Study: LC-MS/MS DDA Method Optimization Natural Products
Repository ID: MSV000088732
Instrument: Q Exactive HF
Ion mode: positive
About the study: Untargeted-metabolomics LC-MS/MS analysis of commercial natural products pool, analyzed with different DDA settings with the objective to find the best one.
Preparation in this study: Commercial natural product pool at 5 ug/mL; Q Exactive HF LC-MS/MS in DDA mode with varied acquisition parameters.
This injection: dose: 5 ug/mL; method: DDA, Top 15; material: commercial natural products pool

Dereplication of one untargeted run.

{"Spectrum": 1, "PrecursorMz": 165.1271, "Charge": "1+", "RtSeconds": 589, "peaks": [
  {"mz": 55.0548, "ab": 14, "annotation": "C4H7+"},
  {"mz": 67.0548, "ab": 10, "annotation": "C5H7+ (loss of C6H10O)"},
  {"mz": 69.0703, "ab": 7, "annotation": "C5H9+ (loss of C6H8O)"},
  {"mz": 71.0430, "ab": 5},
  {"mz": 79.0541, "ab": 5, "annotation": "C6H7+ (loss of C5H10O)"},
  {"mz": 81.0703, "ab": 15, "annotation": "C6H9+ (loss of C5H8O)"},
  {"mz": 83.0859, "ab": 25, "annotation": "C6H11+ (loss of C5H6O)"},
  {"mz": 91.0544, "ab": 9, "annotation": "C7H7+ (loss of C4H10O)"},
  {"mz": 95.0496, "ab": 26, "annotation": "C6H7O+ (loss of C5H10)"},
  {"mz": 95.0857, "ab": 20, "annotation": "C7H11+ (loss of C4H6O)"},
  {"mz": 100.0184, "ab": 5},
  {"mz": 105.0700, "ab": 13, "annotation": "C8H9+ (loss of C3H8O)"},
  {"mz": 107.0858, "ab": 100, "annotation": "C8H11+ (loss of C3H6O)"},
  {"mz": 109.0649, "ab": 10, "annotation": "C7H9O+ (loss of C4H8)"},
  {"mz": 109.1014, "ab": 17, "annotation": "C8H13+ (loss of C3H4O)"},
  {"mz": 119.0855, "ab": 23, "annotation": "C9H11+ (loss of C2H6O)"},
  {"mz": 121.1013, "ab": 11, "annotation": "C9H13+ (loss of C2H4O)"},
  {"mz": 123.0806, "ab": 7, "annotation": "C8H11O+ (loss of C3H6)"},
  {"mz": 123.1167, "ab": 13, "annotation": "C9H15+ (loss of C2H2O)"},
  {"mz": 137.0588, "ab": 5},
  {"mz": 141.9782, "ab": 9},
  {"mz": 142.9672, "ab": 6},
  {"mz": 147.0444, "ab": 7},
  {"mz": 147.0805, "ab": 7},
  {"mz": 147.1167, "ab": 18, "annotation": "C11H15+ (loss of H2O)"},
  {"mz": 165.1277, "ab": 46, "annotation": "precursor"}
]}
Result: The ion is C11H17O+. Estimated probability 1.00.

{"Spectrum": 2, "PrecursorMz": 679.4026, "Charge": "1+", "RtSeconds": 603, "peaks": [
  {"mz": 61.9391, "ab": 4},
  {"mz": 71.9290, "ab": 5},
  {"mz": 429.2643, "ab": 12},
  {"mz": 447.2752, "ab": 10, "annotation": "C26H39O6+"},
  {"mz": 465.2820, "ab": 9, "annotation": "C24H42NaO7+"},
  {"mz": 509.3273, "ab": 5, "annotation": "C32H45O5+"},
  {"mz": 629.3680, "ab": 7},
  {"mz": 647.3760, "ab": 100, "annotation": "C34H56NaO10+ (loss of CH4O)"},
  {"mz": 679.3952, "ab": 23}
]}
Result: Likely formula C35H60O11 ([M+Na]+, ion C35H60NaO11+). Estimated probability 0.98.
Candidates for C35H60O11 [M+Na]+, with the chance of each: Monensin B, COC(C(C)C(=O)O)C(C)C1OC2(CCC(C)(C3CCC(C)(C4OC(C5OC(O)(CO)C(C)CC5C)CC4C)O3)O2)CC(O)C1C 0.51; COC(C(C)C(=O)O)C(C)C1OC2(CCC(C)(C3CCC(C)(C4OC(C5OC(C)(O)C(C)CC5C)CC4(C)O)O3)O2)CC(O)C1C (in silico) 0.03; something else 0.46

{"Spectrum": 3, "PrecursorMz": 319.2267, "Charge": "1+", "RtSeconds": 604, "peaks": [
  {"mz": 57.0706, "ab": 3, "annotation": "C4H9+"},
  {"mz": 69.0706, "ab": 9, "annotation": "C5H9+"},
  {"mz": 81.0702, "ab": 7, "annotation": "C6H9+"},
  {"mz": 83.0859, "ab": 3, "annotation": "C6H11+"},
  {"mz": 95.0855, "ab": 9, "annotation": "C7H11+"},
  {"mz": 107.0860, "ab": 4, "annotation": "C8H11+"},
  {"mz": 109.1018, "ab": 15, "annotation": "C8H13+"},
  {"mz": 123.0804, "ab": 4, "annotation": "C8H11O+"},
  {"mz": 137.1326, "ab": 5, "annotation": "C10H17+"},
  {"mz": 139.0751, "ab": 6, "annotation": "C8H11O2+"},
  {"mz": 147.1171, "ab": 15, "annotation": "C11H15+"},
  {"mz": 149.0966, "ab": 11, "annotation": "C10H13O+"},
  {"mz": 151.1109, "ab": 4, "annotation": "C10H15O+"},
  {"mz": 163.1114, "ab": 3, "annotation": "C11H15O+"},
  {"mz": 163.1485, "ab": 4, "annotation": "C12H19+"},
  {"mz": 165.1274, "ab": 25, "annotation": "C11H17O+"},
  {"mz": 171.1163, "ab": 5, "annotation": "C13H15+"},
  {"mz": 191.1428, "ab": 16, "annotation": "C13H19O+"},
  {"mz": 195.1022, "ab": 4, "annotation": "C11H15O3+"},
  {"mz": 199.1485, "ab": 5, "annotation": "C15H19+"},
  {"mz": 217.1585, "ab": 12, "annotation": "C15H21O+"},
  {"mz": 245.2266, "ab": 3, "annotation": "C18H29+ (loss of C2H2O3)"},
  {"mz": 255.2110, "ab": 34, "annotation": "C19H27+ (loss of CH2O2 + H2O)"},
  {"mz": 273.2209, "ab": 20, "annotation": "C19H29O+ (loss of CH2O2)"},
  {"mz": 301.2169, "ab": 7, "annotation": "C20H29O2+ (loss of H2O)"},
  {"mz": 303.3227, "ab": 4},
  {"mz": 304.0683, "ab": 3},
  {"mz": 319.2265, "ab": 100, "annotation": "precursor"}
]}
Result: Likely formula C20H30O3 ([M+H]+, ion C20H31O3+). Class: Prenol lipids. Estimated probability 0.92.

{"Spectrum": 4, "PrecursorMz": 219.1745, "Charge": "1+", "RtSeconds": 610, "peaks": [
  {"mz": 55.0554, "ab": 4},
  {"mz": 57.0706, "ab": 7, "annotation": "C4H9+"},
  {"mz": 69.0705, "ab": 8, "annotation": "C5H9+"},
  {"mz": 81.0705, "ab": 10, "annotation": "C6H9+"},
  {"mz": 82.9454, "ab": 11},
  {"mz": 83.0860, "ab": 5, "annotation": "C6H11+"},
  {"mz": 93.0703, "ab": 10, "annotation": "C7H9+"},
  {"mz": 95.0859, "ab": 10, "annotation": "C7H11+"},
  {"mz": 107.0859, "ab": 16, "annotation": "C8H11+"},
  {"mz": 109.1024, "ab": 7},
  {"mz": 121.0651, "ab": 12, "annotation": "C8H9O+ (loss of C7H14)"},
  {"mz": 121.1016, "ab": 15, "annotation": "C9H13+ (loss of C6H10O)"},
  {"mz": 135.0806, "ab": 21, "annotation": "C9H11O+ (loss of C6H12)"},
  {"mz": 135.1174, "ab": 13, "annotation": "C10H15+ (loss of C5H8O)"},
  {"mz": 136.0393, "ab": 12},
  {"mz": 149.1328, "ab": 7, "annotation": "C11H17+ (loss of C4H6O)"},
  {"mz": 163.1487, "ab": 5, "annotation": "C12H19+ (loss of C3H4O)"},
  {"mz": 177.1643, "ab": 5, "annotation": "C13H21+ (loss of C2H2O)"},
  {"mz": 191.0819, "ab": 18},
  {"mz": 203.1429, "ab": 13, "annotation": "C14H19O+ (loss of CH4)"},
  {"mz": 219.1744, "ab": 100, "annotation": "precursor"}
]}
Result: The ion is C15H23O+. Estimated probability 1.00.

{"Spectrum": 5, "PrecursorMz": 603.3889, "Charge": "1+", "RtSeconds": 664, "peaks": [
  {"mz": 57.0342, "ab": 11, "annotation": "C3H5O+"},
  {"mz": 69.0341, "ab": 10, "annotation": "C4H5O+"},
  {"mz": 81.0704, "ab": 11, "annotation": "C6H9+"},
  {"mz": 83.0861, "ab": 11, "annotation": "C6H11+"},
  {"mz": 85.0289, "ab": 18, "annotation": "C4H5O2+"},
  {"mz": 93.0703, "ab": 10, "annotation": "C7H9+"},
  {"mz": 95.0860, "ab": 15, "annotation": "C7H11+"},
  {"mz": 107.0859, "ab": 58, "annotation": "C8H11+"},
  {"mz": 109.0651, "ab": 15, "annotation": "C7H9O+"},
  {"mz": 109.1015, "ab": 14, "annotation": "C8H13+"},
  {"mz": 111.0807, "ab": 17, "annotation": "C7H11O+"},
  {"mz": 117.0549, "ab": 10, "annotation": "C5H9O3+"},
  {"mz": 119.0857, "ab": 11, "annotation": "C9H11+"},
  {"mz": 121.0651, "ab": 12, "annotation": "C8H9O+"},
  {"mz": 121.1014, "ab": 13, "annotation": "C9H13+"},
  {"mz": 123.0806, "ab": 20, "annotation": "C8H11O+"},
  {"mz": 125.0962, "ab": 100, "annotation": "C8H13O+"},
  {"mz": 133.1013, "ab": 19, "annotation": "C10H13+"},
  {"mz": 135.0805, "ab": 11, "annotation": "C9H11O+"},
  {"mz": 139.0753, "ab": 12, "annotation": "C8H11O2+"},
  {"mz": 149.0961, "ab": 89, "annotation": "C10H13O+"},
  {"mz": 151.1118, "ab": 11, "annotation": "C10H15O+"},
  {"mz": 161.0961, "ab": 19, "annotation": "C11H13O+"},
  {"mz": 163.1118, "ab": 12, "annotation": "C11H15O+"},
  {"mz": 167.1067, "ab": 19, "annotation": "C10H15O2+"},
  {"mz": 189.1272, "ab": 10, "annotation": "C13H17O+"},
  {"mz": 247.1692, "ab": 13, "annotation": "C16H23O2+"},
  {"mz": 249.1485, "ab": 8, "annotation": "C15H21O3+"}
]}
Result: Ion formula probably C35H55O8+. Estimated probability 0.78.

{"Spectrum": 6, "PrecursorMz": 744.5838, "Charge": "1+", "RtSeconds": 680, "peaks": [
  {"mz": 57.0705, "ab": 34, "annotation": "C4H9+"},
  {"mz": 71.0861, "ab": 28, "annotation": "C5H11+"},
  {"mz": 73.0653, "ab": 12, "annotation": "C4H9O+"},
  {"mz": 74.0970, "ab": 96},
  {"mz": 85.1017, "ab": 12, "annotation": "C6H13+"},
  {"mz": 89.0602, "ab": 100, "annotation": "C4H9O2+"},
  {"mz": 107.0855, "ab": 7, "annotation": "C8H11+"},
  {"mz": 109.9809, "ab": 5},
  {"mz": 123.0812, "ab": 5, "annotation": "C8H11O+"},
  {"mz": 125.0961, "ab": 20, "annotation": "C8H13O+"},
  {"mz": 133.0862, "ab": 37, "annotation": "C6H13O3+"},
  {"mz": 149.0954, "ab": 7, "annotation": "C10H13O+"},
  {"mz": 177.1105, "ab": 8},
  {"mz": 216.7889, "ab": 35},
  {"mz": 303.3429, "ab": 10},
  {"mz": 357.1937, "ab": 5},
  {"mz": 461.3248, "ab": 7}
]}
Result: The ion is C38H82NO12+. Class: Organooxygen compounds. Estimated probability 0.92.

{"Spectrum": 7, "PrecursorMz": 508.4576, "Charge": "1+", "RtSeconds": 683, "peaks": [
  {"mz": 57.0706, "ab": 19, "annotation": "C4H9+"},
  {"mz": 71.0861, "ab": 18, "annotation": "C5H11+"},
  {"mz": 74.0970, "ab": 100},
  {"mz": 85.1012, "ab": 5, "annotation": "C6H13+"},
  {"mz": 89.0601, "ab": 41},
  {"mz": 133.0859, "ab": 13},
  {"mz": 140.9411, "ab": 5},
  {"mz": 140.9537, "ab": 6},
  {"mz": 399.2488, "ab": 5}
]}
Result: The ion is C28H62NO6+. Class: Organooxygen compounds. Estimated probability 0.97.

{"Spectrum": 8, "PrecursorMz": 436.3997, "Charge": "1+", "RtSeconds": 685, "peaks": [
  {"mz": 57.0705, "ab": 26, "annotation": "C4H9+"},
  {"mz": 71.0862, "ab": 27, "annotation": "C5H11+"},
  {"mz": 74.0970, "ab": 48},
  {"mz": 85.1018, "ab": 19, "annotation": "C6H13+"},
  {"mz": 89.0602, "ab": 100},
  {"mz": 133.0861, "ab": 29},
  {"mz": 177.1115, "ab": 4},
  {"mz": 195.1231, "ab": 12, "annotation": "C8H19O5+"},
  {"mz": 303.3280, "ab": 6},
  {"mz": 419.3745, "ab": 4, "annotation": "C24H51O5+ (loss of NH3)"}
]}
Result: The ion is C24H54NO5+. Estimated probability 0.99.

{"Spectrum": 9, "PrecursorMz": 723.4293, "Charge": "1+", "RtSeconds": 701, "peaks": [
  {"mz": 93.8643, "ab": 5},
  {"mz": 122.0454, "ab": 5},
  {"mz": 459.2709, "ab": 12, "annotation": "C25H40NaO6+"},
  {"mz": 477.2870, "ab": 6},
  {"mz": 481.1626, "ab": 5},
  {"mz": 691.4030, "ab": 100, "annotation": "C36H60NaO11+ (loss of CH4O)"},
  {"mz": 705.4104, "ab": 10}
]}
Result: Likely formula C37H64O12 ([M+Na]+, ion C37H64NaO12+). Estimated probability 0.94.

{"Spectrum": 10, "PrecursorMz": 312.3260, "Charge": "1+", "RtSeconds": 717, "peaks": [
  {"mz": 57.0706, "ab": 10, "annotation": "C4H9+"},
  {"mz": 74.0970, "ab": 26, "annotation": "C4H12N+"},
  {"mz": 90.9771, "ab": 6},
  {"mz": 303.3396, "ab": 7},
  {"mz": 312.3260, "ab": 100, "annotation": "precursor"}
]}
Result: Likely formula C20H41NO ([M+H]+, ion C20H42NO+). Class: Fatty Acyls. Estimated probability 0.96.
Candidates for C20H41NO [M+H]+, with the chance of each: N,N-diethylhexadecanamide, CCCCCCCCCCCCCCCC(=O)N(CC)CC 0.12; something else 0.88

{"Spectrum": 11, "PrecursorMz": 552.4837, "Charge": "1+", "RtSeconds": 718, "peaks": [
  {"mz": 50.9752, "ab": 4},
  {"mz": 57.0707, "ab": 33, "annotation": "C4H9+"},
  {"mz": 71.0861, "ab": 30, "annotation": "C5H11+"},
  {"mz": 73.0652, "ab": 4, "annotation": "C4H9O+"},
  {"mz": 74.0969, "ab": 27},
  {"mz": 85.1016, "ab": 20, "annotation": "C6H13+"},
  {"mz": 89.0602, "ab": 100},
  {"mz": 97.1013, "ab": 8, "annotation": "C7H13+"},
  {"mz": 107.0707, "ab": 5, "annotation": "C4H11O3+"},
  {"mz": 133.0861, "ab": 35},
  {"mz": 177.1124, "ab": 11},
  {"mz": 218.2255, "ab": 20},
  {"mz": 303.3358, "ab": 7}
]}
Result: The ion is C30H66NO7+. Class: Organooxygen compounds. Estimated probability 0.99.

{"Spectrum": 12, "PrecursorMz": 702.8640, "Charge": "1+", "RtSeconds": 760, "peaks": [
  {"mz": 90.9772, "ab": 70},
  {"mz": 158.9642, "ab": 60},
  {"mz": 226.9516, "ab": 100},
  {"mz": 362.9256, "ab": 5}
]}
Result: Not annotated.

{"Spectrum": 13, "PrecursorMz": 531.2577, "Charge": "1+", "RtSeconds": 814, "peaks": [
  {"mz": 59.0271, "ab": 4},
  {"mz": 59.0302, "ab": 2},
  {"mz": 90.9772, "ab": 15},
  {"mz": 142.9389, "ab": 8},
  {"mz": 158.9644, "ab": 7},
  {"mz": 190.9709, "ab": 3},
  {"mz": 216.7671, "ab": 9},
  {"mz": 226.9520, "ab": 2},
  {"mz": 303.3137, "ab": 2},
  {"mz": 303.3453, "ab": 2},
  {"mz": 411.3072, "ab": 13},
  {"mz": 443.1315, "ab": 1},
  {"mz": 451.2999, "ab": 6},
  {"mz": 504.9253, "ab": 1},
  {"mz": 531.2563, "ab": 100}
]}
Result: No annotation.

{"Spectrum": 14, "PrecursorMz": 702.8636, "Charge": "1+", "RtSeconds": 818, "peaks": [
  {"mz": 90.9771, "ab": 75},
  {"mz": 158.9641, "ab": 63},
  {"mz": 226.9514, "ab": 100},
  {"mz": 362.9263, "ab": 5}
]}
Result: Not annotated.

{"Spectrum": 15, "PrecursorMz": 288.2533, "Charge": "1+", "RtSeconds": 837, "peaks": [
  {"mz": 57.0220, "ab": 3},
  {"mz": 57.0704, "ab": 8, "annotation": "C4H9+"},
  {"mz": 70.0657, "ab": 4},
  {"mz": 71.0497, "ab": 5, "annotation": "C4H7O+"},
  {"mz": 71.0862, "ab": 4, "annotation": "C5H11+"},
  {"mz": 81.0707, "ab": 3, "annotation": "C6H9+"},
  {"mz": 88.0762, "ab": 14},
  {"mz": 90.9773, "ab": 4},
  {"mz": 95.0857, "ab": 6, "annotation": "C7H11+"},
  {"mz": 102.0917, "ab": 7},
  {"mz": 106.0865, "ab": 8},
  {"mz": 109.1018, "ab": 2, "annotation": "C8H13+"},
  {"mz": 113.0968, "ab": 3, "annotation": "C7H13O+"},
  {"mz": 118.0864, "ab": 16},
  {"mz": 127.1119, "ab": 3, "annotation": "C8H15O+"},
  {"mz": 165.1136, "ab": 5},
  {"mz": 183.1743, "ab": 28, "annotation": "C12H23O+"},
  {"mz": 216.8956, "ab": 3},
  {"mz": 218.1816, "ab": 3},
  {"mz": 218.9866, "ab": 4},
  {"mz": 270.2425, "ab": 37, "annotation": "C16H32NO2+ (loss of H2O)"},
  {"mz": 288.2531, "ab": 100, "annotation": "precursor"}
]}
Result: The ion is C16H34NO3+. Estimated probability 1.00.

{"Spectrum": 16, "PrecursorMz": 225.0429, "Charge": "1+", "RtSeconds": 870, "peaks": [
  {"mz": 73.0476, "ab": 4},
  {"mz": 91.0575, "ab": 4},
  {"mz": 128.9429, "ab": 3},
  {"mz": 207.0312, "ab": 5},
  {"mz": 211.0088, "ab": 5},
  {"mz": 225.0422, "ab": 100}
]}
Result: No annotation.

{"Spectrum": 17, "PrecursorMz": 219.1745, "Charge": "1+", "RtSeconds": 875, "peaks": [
  {"mz": 95.0507, "ab": 4},
  {"mz": 104.8460, "ab": 4},
  {"mz": 109.9077, "ab": 4},
  {"mz": 121.1017, "ab": 10, "annotation": "C9H13+ (loss of C6H10O)"},
  {"mz": 135.1166, "ab": 6, "annotation": "C10H15+ (loss of C5H8O)"},
  {"mz": 198.0166, "ab": 5},
  {"mz": 203.1434, "ab": 37, "annotation": "C14H19O+ (loss of CH4)"},
  {"mz": 219.1745, "ab": 100, "annotation": "precursor"}
]}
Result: The ion is C15H23O+. Estimated probability 0.99.
Candidates for C15H22O [M+H]+, with the chance of each: Tumerone, CC(C)=CC(=O)CC(C)C1=CC=C(C)CC1 0.09; Turmerone, CC(C)=CC(=O)CC(C)C1=CCC(C)=CC1 0.06; CC(C)=CC(=O)C=CC1C(C)C=CCC1C 0.05; something else 0.80
